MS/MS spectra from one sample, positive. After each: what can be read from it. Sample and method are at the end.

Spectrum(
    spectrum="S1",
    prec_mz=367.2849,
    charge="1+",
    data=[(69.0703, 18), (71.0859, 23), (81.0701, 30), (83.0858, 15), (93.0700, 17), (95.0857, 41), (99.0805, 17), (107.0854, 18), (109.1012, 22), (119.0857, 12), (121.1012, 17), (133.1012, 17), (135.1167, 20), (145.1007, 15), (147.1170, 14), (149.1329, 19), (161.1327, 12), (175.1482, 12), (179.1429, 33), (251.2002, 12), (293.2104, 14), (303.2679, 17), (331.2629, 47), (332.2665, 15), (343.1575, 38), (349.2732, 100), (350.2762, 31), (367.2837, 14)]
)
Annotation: Ion C22H39O4+, likely [M+H]+ of C22H38O4; structure open. Confidence 0.90. RT 314 s.
Peaks: 367.2837 precursor; 349.2732 C22H37O3+ (H2O lost); 331.2629 C22H35O2+ (2 H2O lost); 303.2679 C21H35O+ (CH2O2 + H2O lost); 293.2104 C18H29O3+ (C4H10O lost); 251.2002 C16H27O2+; 179.1429 C12H19O+; 175.1482 C13H19+; 161.1327 C12H17+; 149.1329 C11H17+; 147.1170 C11H15+; 145.1007 C11H13+; 135.1167 C10H15+; 133.1012 C10H13+; 119.0857 C9H11+; 109.1012 C8H13+; 107.0854 C8H11+; 99.0805 C6H11O+; 95.0857 C7H11+; 93.0700 C7H9+; 83.0858 C6H11+; 81.0701 C6H9+; 71.0859 C5H11+; 69.0703 C5H9+

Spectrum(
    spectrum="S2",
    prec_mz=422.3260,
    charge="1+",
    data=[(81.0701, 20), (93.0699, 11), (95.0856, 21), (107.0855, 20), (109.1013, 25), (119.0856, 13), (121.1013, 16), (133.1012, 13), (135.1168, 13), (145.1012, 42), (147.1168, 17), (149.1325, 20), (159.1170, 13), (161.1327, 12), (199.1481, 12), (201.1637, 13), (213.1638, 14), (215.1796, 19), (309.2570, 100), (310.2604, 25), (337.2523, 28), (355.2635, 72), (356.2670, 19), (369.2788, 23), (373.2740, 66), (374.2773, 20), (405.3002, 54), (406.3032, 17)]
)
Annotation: Composition C25H44NO4+; not identified further. Confidence 1.00. RT 315 s.
Peaks: 405.3002 C25H41O4+ (NH3 lost); 373.2740 C24H37O3+ (CH7NO lost); 369.2788 C25H37O2+ (2 H2O + NH3 lost); 355.2635 C24H35O2+ (CH9NO2 lost); 337.2523 C24H33O+ (CH11NO3 lost); 309.2570 C23H33+; 215.1796 C16H23+; 213.1638 C16H21+; 201.1637 C15H21+; 199.1481 C15H19+; 161.1327 C12H17+; 159.1170 C12H15+; 149.1325 C11H17+; 147.1168 C11H15+; 145.1012 C11H13+; 135.1168 C10H15+; 133.1012 C10H13+; 119.0856 C9H11+; 109.1013 C8H13+; 107.0855 C8H11+; 95.0856 C7H11+; 93.0699 C7H9+; 81.0701 C6H9+

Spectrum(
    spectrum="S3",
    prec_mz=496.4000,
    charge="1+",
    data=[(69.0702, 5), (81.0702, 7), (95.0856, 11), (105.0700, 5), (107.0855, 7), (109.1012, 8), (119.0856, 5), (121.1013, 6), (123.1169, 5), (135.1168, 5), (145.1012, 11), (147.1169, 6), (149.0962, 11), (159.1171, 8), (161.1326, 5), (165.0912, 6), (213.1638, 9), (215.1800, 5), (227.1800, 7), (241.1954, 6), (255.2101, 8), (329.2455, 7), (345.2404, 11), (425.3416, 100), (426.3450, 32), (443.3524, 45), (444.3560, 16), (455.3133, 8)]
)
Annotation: Ion C29H54NO5+, likely [M+NH4]+ of C29H50O5; structure open. Confidence 0.97. RT 315 s.
Peaks: 443.3524 C29H47O3+ (2 H2O + NH3 lost); 425.3416 C29H45O2+ (H9NO3 lost); 255.2101 C19H27+; 241.1954 C18H25+; 227.1800 C17H23+; 215.1800 C16H23+; 213.1638 C16H21+; 165.0912 C10H13O2+; 161.1326 C12H17+; 159.1171 C12H15+; 149.0962 C10H13O+; 147.1169 C11H15+; 145.1012 C11H13+; 135.1168 C10H15+; 123.1169 C9H15+; 119.0856 C9H11+; 109.1012 C8H13+; 107.0855 C8H11+; 105.0700 C8H9+; 95.0856 C7H11+; 81.0702 C6H9+; 69.0702 C5H9+

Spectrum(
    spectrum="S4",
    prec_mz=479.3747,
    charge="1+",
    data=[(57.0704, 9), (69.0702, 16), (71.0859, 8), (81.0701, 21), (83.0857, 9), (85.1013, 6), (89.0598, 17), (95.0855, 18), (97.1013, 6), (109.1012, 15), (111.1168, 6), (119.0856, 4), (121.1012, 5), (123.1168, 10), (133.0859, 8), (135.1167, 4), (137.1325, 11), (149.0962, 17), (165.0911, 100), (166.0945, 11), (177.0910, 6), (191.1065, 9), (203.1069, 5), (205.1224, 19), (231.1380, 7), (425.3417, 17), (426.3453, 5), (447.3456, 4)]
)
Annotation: Ion C29H51O5+, likely [M+H]+ of C29H50O5; structure open. Confidence 0.94. RT 316 s.
Peaks: 447.3456 C28H47O4+ (CH4O lost); 425.3417 C29H45O2+ (3 H2O lost); 231.1380 C15H19O2+; 205.1224 C13H17O2+; 203.1069 C13H15O2+; 191.1065 C12H15O2+; 177.0910 C11H13O2+; 165.0911 C10H13O2+; 149.0962 C10H13O+; 137.1325 C10H17+; 135.1167 C10H15+; 123.1168 C9H15+; 119.0856 C9H11+; 111.1168 C8H15+; 109.1012 C8H13+; 97.1013 C7H13+; 95.0855 C7H11+; 85.1013 C6H13+; 83.0857 C6H11+; 81.0701 C6H9+; 71.0859 C5H11+; 69.0702 C5H9+; 57.0704 C4H9+
Chance of each structure for C29H50O5 [M+H]+: Cc1c(C)c2c(c(C)c1O)CCC(C)(CCCC(C)CCCC(C)(O)CCC(O)C(C)(C)O)O2 (30%); CCC(O)C(O)CCC(C)(O)CCCC(C)CCCC1(C)CCc2c(C)c(O)c(C)c(C)c2O1 (6%); Cc1c(C)c2c(c(C)c1O)CCC(C)(CCCC(CO)CCCC(CO)CCCC(C)CO)O2 (5%); other (59%)

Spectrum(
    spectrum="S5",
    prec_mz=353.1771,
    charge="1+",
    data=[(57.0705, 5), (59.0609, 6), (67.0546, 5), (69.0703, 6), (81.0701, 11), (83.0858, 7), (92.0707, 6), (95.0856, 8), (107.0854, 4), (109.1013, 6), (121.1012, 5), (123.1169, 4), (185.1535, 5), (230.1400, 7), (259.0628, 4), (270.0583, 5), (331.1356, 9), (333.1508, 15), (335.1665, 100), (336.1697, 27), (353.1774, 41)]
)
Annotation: The ion is best explained as C20H22FN4O+. RT 317 s.
Peaks: 353.1774 precursor; 335.1665 C20H20FN4+ (H2O lost); 123.1169 C9H15+; 109.1013 C8H13+; 107.0854 C8H11+; 95.0856 C7H11+; 83.0858 C6H11+; 81.0701 C6H9+; 69.0703 C5H9+; 67.0546 C5H7+; 59.0609 C2H7N2+; 57.0705 C4H9+

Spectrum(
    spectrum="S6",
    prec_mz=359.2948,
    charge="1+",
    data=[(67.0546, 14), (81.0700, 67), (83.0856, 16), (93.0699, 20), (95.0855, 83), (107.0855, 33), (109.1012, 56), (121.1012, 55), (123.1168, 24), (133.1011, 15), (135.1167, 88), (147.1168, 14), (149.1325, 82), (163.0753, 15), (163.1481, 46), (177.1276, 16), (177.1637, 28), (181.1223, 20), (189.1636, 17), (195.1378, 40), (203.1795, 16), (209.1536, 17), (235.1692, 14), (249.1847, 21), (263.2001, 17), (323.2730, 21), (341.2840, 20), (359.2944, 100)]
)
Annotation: Composition C24H39O2+; not identified further. Confidence 1.00. RT 318 s.
Peaks: 359.2944 precursor; 341.2840 C24H37O+ (H2O lost); 323.2730 C24H35+ (2 H2O lost); 263.2001 C17H27O2+ (C7H12 lost); 249.1847 C16H25O2+; 235.1692 C15H23O2+; 209.1536 C13H21O2+; 203.1795 C15H23+; 195.1378 C12H19O2+; 189.1636 C14H21+; 181.1223 C11H17O2+; 177.1637 C13H21+; 177.1276 C12H17O+; 163.1481 C12H19+; 163.0753 C10H11O2+; 149.1325 C11H17+; 147.1168 C11H15+; 135.1167 C10H15+; 133.1011 C10H13+; 123.1168 C9H15+; 109.1012 C8H13+; 107.0855 C8H11+; 95.0855 C7H11+; 93.0699 C7H9+; 83.0856 C6H11+; 81.0700 C6H9+; 67.0546 C5H7+

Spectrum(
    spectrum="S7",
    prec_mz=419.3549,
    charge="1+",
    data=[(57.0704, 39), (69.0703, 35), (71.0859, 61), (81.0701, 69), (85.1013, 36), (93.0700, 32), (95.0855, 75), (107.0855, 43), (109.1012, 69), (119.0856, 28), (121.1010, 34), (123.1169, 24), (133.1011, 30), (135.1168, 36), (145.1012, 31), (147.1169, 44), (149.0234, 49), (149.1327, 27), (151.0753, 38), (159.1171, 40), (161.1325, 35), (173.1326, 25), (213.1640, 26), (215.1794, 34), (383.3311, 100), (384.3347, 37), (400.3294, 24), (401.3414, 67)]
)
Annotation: Composition C27H47O3+; not identified further. Confidence 1.00. RT 319 s.
Peaks: 401.3414 C27H45O2+ (H2O lost); 383.3311 C27H43O+ (2 H2O lost); 215.1794 C16H23+; 213.1640 C16H21+; 173.1326 C13H17+; 161.1325 C12H17+; 159.1171 C12H15+; 151.0753 C9H11O2+; 149.1327 C11H17+; 147.1169 C11H15+; 145.1012 C11H13+; 135.1168 C10H15+; 133.1011 C10H13+; 123.1169 C9H15+; 119.0856 C9H11+; 109.1012 C8H13+; 107.0855 C8H11+; 95.0855 C7H11+; 93.0700 C7H9+; 85.1013 C6H13+; 81.0701 C6H9+; 71.0859 C5H11+; 69.0703 C5H9+; 57.0704 C4H9+

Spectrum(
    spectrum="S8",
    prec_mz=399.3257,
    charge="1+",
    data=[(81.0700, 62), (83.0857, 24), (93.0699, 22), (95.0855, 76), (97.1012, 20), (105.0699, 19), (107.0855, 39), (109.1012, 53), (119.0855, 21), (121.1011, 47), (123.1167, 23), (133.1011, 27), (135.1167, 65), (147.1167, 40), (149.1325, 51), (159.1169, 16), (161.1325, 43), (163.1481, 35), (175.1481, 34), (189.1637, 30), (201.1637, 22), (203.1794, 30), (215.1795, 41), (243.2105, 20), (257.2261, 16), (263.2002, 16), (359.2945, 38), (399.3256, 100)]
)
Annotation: Level 3: related to the [M+H-2H2O]+ ion of ChenoDeoxyCholic acid, CC(CCC(=O)O)C1CCC2C3C(O)CC4CC(O)CCC4(C)C3CCC12C, with +C3H6 (+42.0470 Da). That gives C27H43O2+. Treat the relationship as a lead only. RT 320 s.
Peaks: 399.3256 precursor; 263.2002 C17H27O2+; 257.2261 C19H29+; 243.2105 C18H27+; 215.1795 C16H23+; 203.1794 C15H23+; 201.1637 C15H21+; 189.1637 C14H21+; 175.1481 C13H19+; 163.1481 C12H19+; 161.1325 C12H17+; 159.1169 C12H15+; 149.1325 C11H17+; 147.1167 C11H15+; 135.1167 C10H15+; 133.1011 C10H13+; 123.1167 C9H15+; 119.0855 C9H11+; 109.1012 C8H13+; 107.0855 C8H11+; 105.0699 C8H9+; 97.1012 C7H13+; 95.0855 C7H11+; 93.0699 C7H9+; 83.0857 C6H11+; 81.0700 C6H9+

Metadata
Organism: Rattus norvegicus
Instrument: Q Exactive
Material: feces
Dataset: ONR RatStudy
Tags: Sleep Deprivation
